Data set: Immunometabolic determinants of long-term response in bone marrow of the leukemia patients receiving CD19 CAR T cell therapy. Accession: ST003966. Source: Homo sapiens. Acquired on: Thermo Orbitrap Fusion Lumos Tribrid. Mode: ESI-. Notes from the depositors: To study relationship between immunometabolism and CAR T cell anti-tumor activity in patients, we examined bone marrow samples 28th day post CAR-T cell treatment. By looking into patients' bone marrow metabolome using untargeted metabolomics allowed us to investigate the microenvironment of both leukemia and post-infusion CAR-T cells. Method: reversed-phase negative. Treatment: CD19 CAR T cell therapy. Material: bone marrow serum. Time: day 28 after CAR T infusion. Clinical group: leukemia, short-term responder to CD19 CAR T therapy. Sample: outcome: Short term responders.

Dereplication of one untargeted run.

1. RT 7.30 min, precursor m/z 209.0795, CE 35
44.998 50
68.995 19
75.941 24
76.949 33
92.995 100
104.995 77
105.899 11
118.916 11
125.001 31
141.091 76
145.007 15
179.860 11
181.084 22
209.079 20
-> Ion formula C9H14NaO4-; adduct and structure open. Another ion of the same compound would help confirm this.
Peaks: 209.079 = C9H14NaO4- precursor | 181.084 = C8H14NaO3- loss of CO | 141.091 = C8H13O2- loss of CHNaO2 | 104.995 = C4H2NaO2- loss of C5H12O2 | 92.995 = C3H2NaO2- loss of C6H12O2 | 68.995 = CH2NaO2- loss of C8H12O2 | 44.998 = CHO2- loss of C8H13NaO2

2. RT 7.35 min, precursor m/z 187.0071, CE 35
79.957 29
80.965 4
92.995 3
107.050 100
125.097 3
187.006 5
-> Ion formula C7H7O4S-; adduct and structure open. Possibly formed in the source.
Peaks: 187.006 = C7H7O4S- precursor | 107.050 = C7H7O- loss of SO3

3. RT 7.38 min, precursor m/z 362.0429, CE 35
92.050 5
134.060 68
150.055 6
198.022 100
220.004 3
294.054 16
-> Ion formula C13H13N3NaO6S-; adduct and structure open. Likely class: Benzene and substituted derivatives. Another ion of the same compound would help confirm this.
Peaks: 294.054 = C12H12N3O4S- loss of CHNaO2 | 198.022 = C8H8NO3S- loss of C5H5N2NaO3 | 150.055 = C8H8NO2- | 134.060 = C8H8NO- | 92.050 = C6H6N-

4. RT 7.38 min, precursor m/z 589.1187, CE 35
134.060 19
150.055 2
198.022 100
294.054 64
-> Ion formula C24H25N6O8S2-; adduct and structure open. Likely class: Benzene and substituted derivatives.
Peaks: 198.022 = C8H8NO3S- | 134.060 = C8H8NO-

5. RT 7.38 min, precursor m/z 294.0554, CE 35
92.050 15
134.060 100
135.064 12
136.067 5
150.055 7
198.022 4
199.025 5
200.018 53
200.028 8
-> [M-H]- of C12H13N3O4S: Acetyl-sulfamethoxazole, CC(=O)Nc1ccc(S(=O)(=O)Nc2cc(C)on2)cc1, or an isomer much like it. Likely class: Benzene and substituted derivatives.
Candidates for C12H13N3O4S [M-H]-, with the chance of each: Acetyl-sulfamethoxazole, CC(=O)Nc1ccc(S(=O)(=O)Nc2cc(C)on2)cc1, p=0.49 | other, p=0.51
Peaks: 200.028 = C10H6N3S- loss of C2H6O4 | 150.055 = C8H8NO2- loss of C4H4N2O2S | 134.060 = C8H8NO- loss of C4H4N2O3S | 92.050 = C6H6N-

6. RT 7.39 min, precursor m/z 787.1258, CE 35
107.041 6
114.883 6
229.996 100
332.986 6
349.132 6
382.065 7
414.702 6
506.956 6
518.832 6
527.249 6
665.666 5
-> No confident match or formula.

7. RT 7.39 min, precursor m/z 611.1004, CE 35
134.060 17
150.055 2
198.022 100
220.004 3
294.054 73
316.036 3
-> Ion formula C24H24N6NaO8S2-; adduct and structure open. Another ion of the same compound would help confirm this.
Peaks: 198.022 = C8H8NO3S- | 134.060 = C8H8NO-

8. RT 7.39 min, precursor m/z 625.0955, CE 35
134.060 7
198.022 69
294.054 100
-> Ion formula C24H26ClN6O8S2-; adduct and structure open. Another ion of the same compound would help confirm this.
Peaks: 134.060 = C8H8NO-

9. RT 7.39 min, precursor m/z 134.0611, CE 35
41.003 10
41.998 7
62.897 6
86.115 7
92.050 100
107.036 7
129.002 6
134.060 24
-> Ion formula C8H8NO-; adduct and structure open. Possibly formed in the source.
Peaks: 134.060 = C8H8NO- precursor | 92.050 = C6H6N- loss of C2H2O | 41.998 = CNO- loss of C7H8 | 41.003 = C2HO- loss of C6H7N

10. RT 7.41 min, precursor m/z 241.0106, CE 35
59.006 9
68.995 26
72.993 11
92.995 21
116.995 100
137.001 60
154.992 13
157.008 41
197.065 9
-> Ion formula C6H4F7O2-; adduct and structure open.
Peaks: 157.008 = C5H2F5- loss of CH2F2O2 | 137.001 = C5HF4- loss of CH3F3O2 | 116.995 = C5F3- loss of CH4F4O2 | 92.995 = C3F3- loss of C3H4F4O2 | 68.995 = CF3- loss of C5H4F4O2

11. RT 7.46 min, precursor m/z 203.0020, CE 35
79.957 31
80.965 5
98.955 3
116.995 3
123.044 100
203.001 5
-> Likely formula C7H8O5S ([M-H]-, ion C7H7O5S-). Likely class: Organic sulfuric acids and derivatives.
Peaks: 203.001 = C7H7O5S- precursor | 123.044 = C7H7O2- loss of SO3 | 80.965 = HO3S- loss of C7H6O2

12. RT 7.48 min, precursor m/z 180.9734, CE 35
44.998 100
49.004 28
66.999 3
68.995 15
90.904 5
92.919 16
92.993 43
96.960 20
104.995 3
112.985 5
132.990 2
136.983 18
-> Unknown.

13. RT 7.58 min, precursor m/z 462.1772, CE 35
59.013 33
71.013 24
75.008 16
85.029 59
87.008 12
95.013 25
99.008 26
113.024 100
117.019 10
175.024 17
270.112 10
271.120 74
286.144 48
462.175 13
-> Likely formula C23H29NO9 ([M-H]-, ion C23H28NO9-).
Peaks: 462.175 = C23H28NO9- precursor | 286.144 = C17H20NO3- loss of C6H8O6 | 271.120 = C16H17NO3-• | 270.112 = C16H16NO3- loss of C7H12O6 | 175.024 = C6H7O6- | 117.019 = C4H5O4- | 113.024 = C5H5O3- | 99.008 = C4H3O3- | 95.013 = C5H3O2- | 87.008 = C3H3O3- | 85.029 = C4H5O2- | 75.008 = C2H3O3- | 71.013 = C3H3O2- | 59.013 = C2H3O2-

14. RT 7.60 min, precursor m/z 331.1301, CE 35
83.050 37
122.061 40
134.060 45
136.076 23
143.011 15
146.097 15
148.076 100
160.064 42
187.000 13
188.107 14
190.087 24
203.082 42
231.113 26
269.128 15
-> Likely formula C17H20N2O5 ([M-H]-, ion C17H19N2O5-).
Peaks: 269.128 = C16H17N2O2- loss of CH2O3 | 231.113 = C13H15N2O2- loss of C4H4O3 | 203.082 = C11H11N2O2- loss of C6H8O3 | 190.087 = C11H12NO2- loss of C6H7NO3 | 188.107 = C12H14NO- loss of C5H5NO4 | 160.064 = C9H8N2O-• | 148.076 = C9H10NO- loss of C8H9NO4 | 146.097 = C10H12N- loss of C7H7NO5 | 136.076 = C8H10NO- loss of C9H9NO4 | 134.060 = C8H8NO- loss of C9H11NO4 | 122.061 = C7H8NO- | 83.050 = C5H7O-

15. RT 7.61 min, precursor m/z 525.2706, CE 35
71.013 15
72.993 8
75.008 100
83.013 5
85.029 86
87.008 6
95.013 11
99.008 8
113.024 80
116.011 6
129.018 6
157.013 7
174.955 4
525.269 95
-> Likely formula C27H42O10 ([M-H]-, ion C27H41O10-).
Peaks: 525.269 = C27H41O10- precursor | 157.013 = C6H5O5- | 129.018 = C5H5O4- | 113.024 = C5H5O3- | 99.008 = C4H3O3- | 95.013 = C5H3O2- | 87.008 = C3H3O3- | 85.029 = C4H5O2- | 83.013 = C4H3O2- | 75.008 = C2H3O3- | 72.993 = C2HO3- | 71.013 = C3H3O2-

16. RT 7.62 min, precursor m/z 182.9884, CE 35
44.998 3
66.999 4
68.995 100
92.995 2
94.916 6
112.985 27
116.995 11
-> Ion formula C3HF6O2-; adduct and structure open. Likely class: Organooxygen compounds.
Peaks: 112.985 = C2F3O2- loss of CHF3 | 68.995 = CF3- loss of C2HF3O2

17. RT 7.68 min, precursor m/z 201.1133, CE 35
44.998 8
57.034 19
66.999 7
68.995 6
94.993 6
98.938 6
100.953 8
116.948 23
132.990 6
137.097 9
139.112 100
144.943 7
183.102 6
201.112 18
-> Likely formula C10H18O4 ([M-H]-, ion C10H17O4-). Likely class: Fatty Acyls.
Peaks: 201.112 = C10H17O4- precursor | 183.102 = C10H15O3- loss of H2O | 139.112 = C9H15O- loss of CH2O3 | 137.097 = C9H13O- loss of CH2O2 + H2O | 57.034 = C3H5O- loss of C7H12O3 | 44.998 = CHO2- loss of C9H16O2

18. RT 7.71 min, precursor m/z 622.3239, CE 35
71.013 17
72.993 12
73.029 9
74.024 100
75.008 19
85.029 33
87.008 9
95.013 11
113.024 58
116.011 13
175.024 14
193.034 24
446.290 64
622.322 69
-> Likely formula C32H49NO11 ([M-H]-, ion C32H48NO11-).
Peaks: 622.322 = C32H48NO11- precursor | 446.290 = C26H40NO5- loss of C6H8O6 | 193.034 = C6H9O7- | 175.024 = C6H7O6- | 113.024 = C5H5O3- | 95.013 = C5H3O2- | 87.008 = C3H3O3- | 85.029 = C4H5O2- | 75.008 = C2H3O3- | 74.024 = C2H4NO2- | 73.029 = C3H5O2- | 72.993 = C2HO3- | 71.013 = C3H3O2-

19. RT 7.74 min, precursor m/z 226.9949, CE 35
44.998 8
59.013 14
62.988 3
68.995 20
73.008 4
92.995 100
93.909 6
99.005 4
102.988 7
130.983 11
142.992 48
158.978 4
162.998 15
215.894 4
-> Ion formula C5H2F7O2-; adduct and structure open.
Peaks: 162.998 = C4HF6- loss of CHFO2 | 142.992 = C4F5- loss of CH2F2O2 | 92.995 = C3F3- loss of C2H2F4O2 | 68.995 = CF3- loss of C4H2F4O2 | 44.998 = CHO2- loss of C4HF7

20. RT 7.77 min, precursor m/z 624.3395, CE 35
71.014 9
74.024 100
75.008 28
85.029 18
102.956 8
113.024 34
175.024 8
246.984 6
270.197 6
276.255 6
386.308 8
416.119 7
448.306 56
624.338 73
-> Likely formula C32H51NO11 ([M-H]-, ion C32H50NO11-). Likely class: Steroids and steroid derivatives.
Candidates for C32H51NO11 [M-H]-, with the chance of each: Glycochenodeoxycholic acid 3-glucuronide, CC(CCC(=O)NCC(=O)O)C1CCC2C3C(O)CC4CC(OC5OC(C(=O)O)C(O)C(O)C5O)CCC4(C)C3CCC12C, p=0.18 | CC(CCC(=O)NCC(=O)O)C1CCC2C3CCC4CC(OC5OC(C(=O)O)C(O)C(O)C5O)CCC4(C)C3CC(O)C12C (in silico), p=0.04 | other, p=0.78
Peaks: 624.338 = C32H50NO11- precursor | 448.306 = C26H42NO5- loss of C6H8O6 | 175.024 = C6H7O6- | 113.024 = C5H5O3- | 85.029 = C4H5O2- | 75.008 = C2H3O3- | 74.024 = C2H4NO2- | 71.014 = C3H3O2-
